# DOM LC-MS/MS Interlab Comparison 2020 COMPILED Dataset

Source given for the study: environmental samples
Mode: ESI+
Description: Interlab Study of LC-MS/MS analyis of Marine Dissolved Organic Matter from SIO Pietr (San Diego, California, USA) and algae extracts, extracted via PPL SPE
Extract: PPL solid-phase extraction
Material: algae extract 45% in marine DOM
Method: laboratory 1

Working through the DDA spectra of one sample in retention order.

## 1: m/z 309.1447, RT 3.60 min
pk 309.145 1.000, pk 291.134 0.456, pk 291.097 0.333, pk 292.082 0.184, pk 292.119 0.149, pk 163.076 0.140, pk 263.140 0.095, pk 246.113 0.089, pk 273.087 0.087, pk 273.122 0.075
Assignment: The ion is C15H21N2O5+. (p = 0.99).
Annotated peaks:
- m/z 163.076 C10H11O2+
- m/z 246.113 C14H16NO3+
- m/z 263.140 C14H19N2O3+
- m/z 291.134 C15H19N2O4+
- m/z 292.119 C15H18NO5+
- m/z 309.145 C15H21N2O5+ (precursor)

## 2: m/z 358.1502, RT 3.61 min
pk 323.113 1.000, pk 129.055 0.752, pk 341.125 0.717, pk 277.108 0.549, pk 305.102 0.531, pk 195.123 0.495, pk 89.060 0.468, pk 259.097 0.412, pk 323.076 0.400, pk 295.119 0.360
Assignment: The ion is C16H24NO8+. (p = 1.00).
Annotated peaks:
- m/z 89.060 C4H9O2+
- m/z 129.055 C6H9O3+
- m/z 195.123 C8H19O5+
- m/z 259.097 C15H15O4+
- m/z 277.108 C15H17O5+
- m/z 295.119 C15H19O6+
- m/z 305.102 C16H17O6+
- m/z 323.113 C16H19O7+

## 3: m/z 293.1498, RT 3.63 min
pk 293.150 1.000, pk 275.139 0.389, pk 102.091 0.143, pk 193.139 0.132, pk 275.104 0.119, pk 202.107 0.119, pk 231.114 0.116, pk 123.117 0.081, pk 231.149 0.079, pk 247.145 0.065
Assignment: The ion is C15H21N2O4+. (p = 0.99).
Annotated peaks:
- m/z 102.091 C5H12NO+
- m/z 123.117 C9H15+
- m/z 202.107 C9H16NO4+
- m/z 231.149 C14H19N2O+
- m/z 247.145 C14H19N2O2+
- m/z 275.139 C15H19N2O3+
- m/z 293.150 C15H21N2O4+ (precursor)

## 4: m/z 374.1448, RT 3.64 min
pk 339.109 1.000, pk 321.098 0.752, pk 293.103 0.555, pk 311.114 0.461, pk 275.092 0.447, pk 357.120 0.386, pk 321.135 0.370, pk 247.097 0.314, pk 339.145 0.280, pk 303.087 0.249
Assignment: Likely formula C16H20O9 ([M+NH4]+, ion C16H24NO9+). (p = 0.98).
Annotated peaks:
- m/z 247.097 C14H15O4+
- m/z 275.092 C15H15O5+
- m/z 293.103 C15H17O6+
- m/z 303.087 C16H15O6+
- m/z 321.098 C16H17O7+
- m/z 339.109 C16H19O8+

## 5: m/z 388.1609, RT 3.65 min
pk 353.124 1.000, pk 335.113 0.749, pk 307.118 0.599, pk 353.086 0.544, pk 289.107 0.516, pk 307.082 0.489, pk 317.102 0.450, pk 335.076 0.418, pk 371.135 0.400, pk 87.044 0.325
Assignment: The ion is C17H26NO9+. (p = 1.00).
Annotated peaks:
- m/z 87.044 C4H7O2+
- m/z 289.107 C16H17O5+
- m/z 307.082 C15H15O7+
- m/z 307.118 C16H19O6+
- m/z 317.102 C17H17O6+
- m/z 335.113 C17H19O7+
- m/z 353.124 C17H21O8+
- m/z 371.135 C17H23O9+
